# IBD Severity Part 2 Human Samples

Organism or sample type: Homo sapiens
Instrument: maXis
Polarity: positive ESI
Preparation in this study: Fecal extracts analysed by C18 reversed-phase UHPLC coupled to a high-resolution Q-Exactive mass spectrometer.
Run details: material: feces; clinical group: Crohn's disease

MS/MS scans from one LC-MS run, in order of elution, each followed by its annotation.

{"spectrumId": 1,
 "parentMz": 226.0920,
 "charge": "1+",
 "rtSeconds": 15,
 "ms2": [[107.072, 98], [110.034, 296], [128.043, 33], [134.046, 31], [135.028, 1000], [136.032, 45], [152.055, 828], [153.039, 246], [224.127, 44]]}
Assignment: Losses: C3H6O2 (methyl acetate or propionic acid) to 152.055. Diagnostic: 152.055 protonated guanine. Neutral formula C8H11N5O3 ([M+H]+); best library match Acyclovir, SMILES Nc1nc2c(ncn2COCCO)c(=O)[nH]1.

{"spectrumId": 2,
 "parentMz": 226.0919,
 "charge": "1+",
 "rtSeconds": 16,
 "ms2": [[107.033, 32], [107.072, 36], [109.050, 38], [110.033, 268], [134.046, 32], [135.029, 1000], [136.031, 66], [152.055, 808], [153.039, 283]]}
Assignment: Assigned ions: 153.039 C5H5N4O2+, 152.055 C5H6N5O+, 135.029 C5H3N4O+, 134.046 C5H4N5+, 110.033 C4H4N3O+, 109.050 C4H5N4+. Level 2: Acyclovir | C8H11N5O3 | [M+H]+ | C(O)COCn1cnc2c(=O)[nH]c(N)nc21

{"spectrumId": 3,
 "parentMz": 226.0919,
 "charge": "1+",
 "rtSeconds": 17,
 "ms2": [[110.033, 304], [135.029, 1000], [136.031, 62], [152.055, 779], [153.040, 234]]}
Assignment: The precursor loses C3H6O2 (methyl acetate or propionic acid) to 152.055. Characteristic ions: 152.055 protonated guanine. [M+H]+, C8H11N5O3, c1(=O)[nH]c(N)nc2c1ncn2COCCO, Acyclovir [level 2]

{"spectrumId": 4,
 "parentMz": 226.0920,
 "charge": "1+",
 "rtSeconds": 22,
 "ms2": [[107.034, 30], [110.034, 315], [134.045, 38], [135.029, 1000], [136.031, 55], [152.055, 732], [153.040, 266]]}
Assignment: Fragment formulas: 152.055 C5H6N5O+, 135.029 C5H3N4O+, 110.034 C4H4N3O+. [M+H]+ of Acyclovir (C8H11N5O3); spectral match. Nc1nc2c(ncn2COCCO)c(=O)[nH]1

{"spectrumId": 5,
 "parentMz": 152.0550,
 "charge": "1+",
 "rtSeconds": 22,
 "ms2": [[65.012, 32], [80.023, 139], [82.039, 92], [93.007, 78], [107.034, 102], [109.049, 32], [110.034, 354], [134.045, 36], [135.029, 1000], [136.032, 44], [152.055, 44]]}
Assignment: Losses: H3N (ammonia) to 135.029. Level 2: guanine | C5H5N5O | [M+H]+ | N=c1nc(O)c2nc[nH]c2[nH]1 Alternative with the same formula: Isoguanine (Nc1nc(=O)[nH]c2nc[nH]c12). May be an in-source fragment of 4.

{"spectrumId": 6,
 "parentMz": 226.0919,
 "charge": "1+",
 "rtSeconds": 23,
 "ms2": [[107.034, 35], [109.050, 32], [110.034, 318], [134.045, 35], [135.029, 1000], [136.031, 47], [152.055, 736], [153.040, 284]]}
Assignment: Fragments: 152.055 C5H6N5O+, 135.029 C5H3N4O+. Acyclovir, C8H11N5O3, [M+H]+, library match (level 2). SMILES c12nc(N)[nH]c(=O)c1ncn2COCCO Stereochemistry is not determined.

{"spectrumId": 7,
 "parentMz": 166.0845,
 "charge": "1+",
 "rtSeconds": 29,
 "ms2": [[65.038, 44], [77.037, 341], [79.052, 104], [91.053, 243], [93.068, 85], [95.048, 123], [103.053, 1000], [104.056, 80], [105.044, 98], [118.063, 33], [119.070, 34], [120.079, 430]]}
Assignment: Fragment formulas: 120.079 C8H10N+, 103.053 C8H7+, 93.068 C7H9+, 91.053 C7H7+, 79.052 C6H7+, 77.037 C6H5+. Putatively Phenylalanine (C9H11NO2, [M+H]+): NC(Cc1ccccc1)C(=O)O Regioisomers cannot be ruled out by MS2.

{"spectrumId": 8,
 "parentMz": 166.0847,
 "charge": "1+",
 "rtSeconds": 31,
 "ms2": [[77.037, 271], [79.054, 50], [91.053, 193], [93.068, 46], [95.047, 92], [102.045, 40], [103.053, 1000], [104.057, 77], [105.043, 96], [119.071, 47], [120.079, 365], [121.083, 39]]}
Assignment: Fragments: 120.079 C8H10N+, 103.053 C8H7+, 77.037 C6H5+. [M+H]+ of Phenylalanine (C9H11NO2); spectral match. NC(Cc1ccccc1)C(=O)O Isomers are not excluded.

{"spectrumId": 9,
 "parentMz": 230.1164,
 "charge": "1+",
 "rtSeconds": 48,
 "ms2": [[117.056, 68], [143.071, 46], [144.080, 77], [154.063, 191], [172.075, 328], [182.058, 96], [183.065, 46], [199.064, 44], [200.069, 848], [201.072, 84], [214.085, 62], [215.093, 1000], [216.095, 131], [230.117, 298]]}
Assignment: Fragment formulas: 200.069 C12H10NO2+, 172.075 C11H10NO+, 154.063 C11H8N+. Likely formula C14H15NO2 ([M+H]+, ion C14H16NO2+). Estimated probability 0.97.

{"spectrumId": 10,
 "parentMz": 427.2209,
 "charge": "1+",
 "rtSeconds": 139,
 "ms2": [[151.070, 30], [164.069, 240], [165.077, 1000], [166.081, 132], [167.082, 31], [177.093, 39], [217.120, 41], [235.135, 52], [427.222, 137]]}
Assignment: Fragment formulas: 217.120 C14H17O2+, 164.069 C9H10NO2+. The ion is C24H31N2O5+. Estimated probability 0.97.

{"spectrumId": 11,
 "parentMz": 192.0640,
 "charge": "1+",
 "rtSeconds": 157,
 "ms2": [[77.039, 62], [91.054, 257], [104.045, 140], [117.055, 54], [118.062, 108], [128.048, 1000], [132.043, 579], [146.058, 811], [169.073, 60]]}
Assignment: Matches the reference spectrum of (2-oxo-2,3-dihydro-1H-indol-3-yl)acetic acid. Formula C10H9NO3, ion [M+H]+, structure O=C(O)CC1C(=O)Nc2ccccc21. Alternative with the same formula: 2-oxo-1,2,3,4-tetrahydroquinoline-4-carboxylic acid (O=C1CC(C(=O)O)c2ccccc2N1).

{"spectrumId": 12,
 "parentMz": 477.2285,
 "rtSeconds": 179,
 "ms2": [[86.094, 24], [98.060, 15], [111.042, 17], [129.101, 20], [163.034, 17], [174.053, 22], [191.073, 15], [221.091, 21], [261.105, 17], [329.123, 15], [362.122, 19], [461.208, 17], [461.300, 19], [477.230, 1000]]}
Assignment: Not annotated.

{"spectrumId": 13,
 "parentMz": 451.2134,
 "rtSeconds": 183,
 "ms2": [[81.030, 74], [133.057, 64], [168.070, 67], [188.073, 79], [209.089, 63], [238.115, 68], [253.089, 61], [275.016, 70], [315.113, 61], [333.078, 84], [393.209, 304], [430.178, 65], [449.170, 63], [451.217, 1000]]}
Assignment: No annotation.

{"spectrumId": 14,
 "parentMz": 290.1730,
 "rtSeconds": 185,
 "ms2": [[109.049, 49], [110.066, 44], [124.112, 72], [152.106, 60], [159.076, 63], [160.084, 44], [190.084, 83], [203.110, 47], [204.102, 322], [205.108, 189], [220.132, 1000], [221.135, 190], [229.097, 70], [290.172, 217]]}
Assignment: Unknown.

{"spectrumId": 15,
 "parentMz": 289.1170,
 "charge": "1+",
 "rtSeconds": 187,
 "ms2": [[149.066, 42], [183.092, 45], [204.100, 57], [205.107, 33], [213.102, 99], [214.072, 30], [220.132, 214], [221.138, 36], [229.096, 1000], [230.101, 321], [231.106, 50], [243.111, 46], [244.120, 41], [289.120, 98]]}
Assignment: Peaks explained: 243.111 C14H15N2O2+, 229.096 C13H13N2O2+, 213.102 C13H13N2O+, 204.100 C12H14NO2+. Likely formula C15H16N2O4 ([M+H]+, ion C15H17N2O4+). Estimated probability 0.75.

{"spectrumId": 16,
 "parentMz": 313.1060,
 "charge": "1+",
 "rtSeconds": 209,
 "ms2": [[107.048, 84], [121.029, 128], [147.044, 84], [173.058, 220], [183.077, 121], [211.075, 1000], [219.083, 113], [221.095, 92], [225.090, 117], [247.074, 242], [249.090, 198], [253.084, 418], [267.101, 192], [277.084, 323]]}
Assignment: Main product ions: 277.084 C18H13O3+, 253.084 C16H13O3+, 247.074 C17H11O2+, 211.075 C14H11O2+. Likely formula C18H16O5 ([M+H]+, ion C18H17O5+). Estimated probability 0.74.

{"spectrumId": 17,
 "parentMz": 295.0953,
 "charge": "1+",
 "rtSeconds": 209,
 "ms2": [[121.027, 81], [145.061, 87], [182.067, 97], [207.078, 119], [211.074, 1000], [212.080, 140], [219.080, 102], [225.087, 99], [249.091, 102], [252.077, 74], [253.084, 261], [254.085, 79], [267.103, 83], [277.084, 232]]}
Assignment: Fragments: 277.084 C18H13O3+, 253.084 C16H13O3+, 211.074 C14H11O2+. The ion is C18H15O4+. Estimated probability 0.97.

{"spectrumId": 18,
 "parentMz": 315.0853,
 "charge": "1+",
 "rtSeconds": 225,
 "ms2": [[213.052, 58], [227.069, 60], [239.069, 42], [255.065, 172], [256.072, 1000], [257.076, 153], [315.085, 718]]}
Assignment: Main product ions: 255.065 C15H11O4+, 239.069 C15H11O3+, 227.069 C14H11O3+, 213.052 C13H9O3+. Likely formula C17H14O6 ([M+H]+, ion C17H15O6+). Estimated probability 0.95.
Chance of each structure for C17H14O6 [M+H]+: COc1ccc2c(c1)c(=O)oc1c(C)c(OCC(=O)O)ccc12 (44%) | none of these (56%)

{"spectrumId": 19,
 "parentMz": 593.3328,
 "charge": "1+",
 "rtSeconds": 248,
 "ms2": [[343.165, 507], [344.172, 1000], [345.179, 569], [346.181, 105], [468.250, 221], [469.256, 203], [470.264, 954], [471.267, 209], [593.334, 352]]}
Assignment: Peaks explained: 469.256 C28H37O6+, 344.172 C22H22N3O+. Likely formula C33H44N4O6 ([M+H]+, ion C33H45N4O6+). Likely class: Tetrapyrroles and derivatives. Estimated probability 0.99.
Chance of each structure for C33H44N4O6 [M+H]+: Urobilinogen, CCC1=C(C)C(Cc2[nH]c(Cc3[nH]c(CC4NC(=O)C(C)=C4CC)c(C)c3CCC(=O)O)c(CCC(=O)O)c2C)NC1=O (49%) | CCC1=C(C)C(Cc2[nH]c(Cc3[nH]c(CC4NC(=O)C(CC)=C4C)c(C)c3CCC(=O)O)c(CCC(=O)O)c2C)NC1=O (3%) | CCC=C(C)C(Cc1[nH]c(C=C2N=C(CC3NC(=O)C(C)=C3CC)C(C)=C2CCC(=O)O)c(CCC(=O)O)c1C)NC=O (3%) | none of these (45%)

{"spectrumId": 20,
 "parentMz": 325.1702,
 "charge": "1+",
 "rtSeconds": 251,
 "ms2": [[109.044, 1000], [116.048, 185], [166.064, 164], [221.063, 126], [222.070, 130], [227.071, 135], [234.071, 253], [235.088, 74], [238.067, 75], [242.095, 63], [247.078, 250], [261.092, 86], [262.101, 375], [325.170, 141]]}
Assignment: Marker ions: 109.044 fluorobenzyl. Level 2: Citalopram | C20H21FN2O | [M+H]+ | CN(C)CCCC1(c2ccc(F)cc2)OCc2cc(C#N)ccc21

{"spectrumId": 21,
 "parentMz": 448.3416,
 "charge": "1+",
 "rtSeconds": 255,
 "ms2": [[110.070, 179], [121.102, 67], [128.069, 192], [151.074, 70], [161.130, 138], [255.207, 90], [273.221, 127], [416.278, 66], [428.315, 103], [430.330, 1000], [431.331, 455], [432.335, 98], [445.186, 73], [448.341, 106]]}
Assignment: Fragment formulas: 430.330 C27H44NO3+, 161.130 C12H17+, 128.069 C6H10NO2+. The ion is C27H46NO4+. Estimated probability 1.00.

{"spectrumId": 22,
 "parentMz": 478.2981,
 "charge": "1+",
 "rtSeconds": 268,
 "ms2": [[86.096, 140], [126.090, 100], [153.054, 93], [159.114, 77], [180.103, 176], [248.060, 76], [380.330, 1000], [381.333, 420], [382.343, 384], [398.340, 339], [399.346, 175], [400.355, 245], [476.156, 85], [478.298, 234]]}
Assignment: The ion is C27H44NO4S+. This ion alone may not settle the call. Estimated probability 0.94.

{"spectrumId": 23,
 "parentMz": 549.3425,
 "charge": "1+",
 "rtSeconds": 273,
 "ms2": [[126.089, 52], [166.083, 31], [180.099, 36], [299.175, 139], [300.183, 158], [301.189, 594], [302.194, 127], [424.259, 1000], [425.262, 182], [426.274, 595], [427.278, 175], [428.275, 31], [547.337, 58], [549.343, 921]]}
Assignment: Likely formula C32H44N4O4 ([M+H]+, ion C32H45N4O4+). Likely class: Tetrapyrroles and derivatives. Estimated probability 0.94.

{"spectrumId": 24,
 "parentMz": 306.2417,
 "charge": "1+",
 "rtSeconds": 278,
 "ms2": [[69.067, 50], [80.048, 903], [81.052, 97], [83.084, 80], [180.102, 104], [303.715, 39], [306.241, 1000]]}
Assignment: Fragment formulas: 180.102 C10H14NO2+, 80.048 C5H6N+. The ion is C19H32NO2+. Estimated probability 0.97.

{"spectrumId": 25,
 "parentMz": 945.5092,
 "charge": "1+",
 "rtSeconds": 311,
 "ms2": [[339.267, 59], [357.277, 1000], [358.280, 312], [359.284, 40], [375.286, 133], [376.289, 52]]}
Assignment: The ion is C48H81O14S2+. Estimated probability 0.99.
Chance of each structure for C24H40O7S [2M+H]+: Ursodeoxycholic acid 3-sulfate, CC(CCC(=O)O)C1CCC2C3C(O)CC4CC(OS(=O)(=O)O)CCC4(C)C3CCC12C (13%) | CC(CCC(=O)O)C1CCC2C3CCC4CC(OS(=O)(=O)O)CCC4(C)C3CC(O)C12C (12%) | deoxycholic acid 12-sulfate, CC(CCC(=O)O)C1CCC2C3CCC4CC(O)CCC4(C)C3CC(OS(=O)(=O)O)C12C (6%) | Chenodeoxycholic acid sulfate, CC(CCC(=O)O)C1CCC2C3C(OS(=O)(=O)O)CC4CC(O)CCC4(C)C3CCC12C (4%) | none of these (65%)

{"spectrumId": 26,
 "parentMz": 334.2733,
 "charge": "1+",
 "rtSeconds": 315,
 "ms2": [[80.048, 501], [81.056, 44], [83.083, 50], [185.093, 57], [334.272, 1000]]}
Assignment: Peaks explained: 83.083 C6H11+, 80.048 C5H6N+. The ion is C21H36NO2+. Estimated probability 0.99.

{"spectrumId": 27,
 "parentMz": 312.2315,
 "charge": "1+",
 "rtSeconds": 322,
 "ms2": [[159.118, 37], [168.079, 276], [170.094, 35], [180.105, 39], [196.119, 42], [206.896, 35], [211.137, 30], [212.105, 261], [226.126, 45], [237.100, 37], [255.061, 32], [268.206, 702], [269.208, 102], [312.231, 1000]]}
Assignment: Main product ions: 268.206 C19H26N+, 212.105 C14H14NO+, 168.079 C12H10N+. The ion is C21H30NO+. Estimated probability 0.94.

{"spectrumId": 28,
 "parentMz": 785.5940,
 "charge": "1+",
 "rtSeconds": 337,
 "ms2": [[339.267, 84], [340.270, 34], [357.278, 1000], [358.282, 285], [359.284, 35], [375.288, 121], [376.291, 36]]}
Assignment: Fragments: 375.288 C24H39O3+, 357.278 C24H37O2+. The ion is C48H81O8+. Estimated probability 0.99.
Chance of each structure for C24H40O4 [2M+H]+: Deoxycholic acid, CC(CCC(=O)O)C1CCC2C3CCC4CC(O)CCC4(C)C3CC(O)C12C (30%) | none of these (70%)

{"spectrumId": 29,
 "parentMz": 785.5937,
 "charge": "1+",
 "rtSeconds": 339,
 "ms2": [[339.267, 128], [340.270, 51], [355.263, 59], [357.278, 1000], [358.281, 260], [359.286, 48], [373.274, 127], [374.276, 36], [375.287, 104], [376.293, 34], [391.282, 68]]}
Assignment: Main product ions: 373.274 C24H37O3+, 357.278 C24H37O2+, 339.267 C24H35O+. The ion is C48H81O8+. Estimated probability 1.00.
Chance of each structure for C24H40O4 [2M+H]+: Deoxycholic acid, CC(CCC(=O)O)C1CCC2C3CCC4CC(O)CCC4(C)C3CC(O)C12C (30%) | ChenoDeoxyCholic acid, CC(CCC(=O)O)C1CCC2C3C(O)CC4CC(O)CCC4(C)C3CCC12C (13%) | Hyodeoxycholic acid, CC(CCC(=O)O)C1CCC2C3CC(O)C4CC(O)CCC4(C)C3CCC12C (5%) | CC(CCC(=O)O)C1CCC2C3CCC4CC(O)CCC4(C)C3C(O)CC12C (4%) | 1beta,3alpha-Dihydroxy-5beta-cholan-24-oic Acid, CC(CCC(=O)O)C1CCC2C3CCC4CC(O)CC(O)C4(C)C3CCC12C (3%) | none of these (45%)

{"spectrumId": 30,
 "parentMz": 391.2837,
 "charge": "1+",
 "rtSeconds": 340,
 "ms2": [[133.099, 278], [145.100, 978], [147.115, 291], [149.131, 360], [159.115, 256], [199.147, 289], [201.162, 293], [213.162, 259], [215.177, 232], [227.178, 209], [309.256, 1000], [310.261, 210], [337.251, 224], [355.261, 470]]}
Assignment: The precursor loses H4O2 (two waters) to 355.261. C24H38O4, seen as [M+H]+. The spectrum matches 12-Ketolithocholic acid, CC(CCC(=O)O)C1CCC2C3CCC4CC(O)CCC4(C)C3CC(=O)C12C (MSI level 2). Regioisomers cannot be ruled out by MS2.
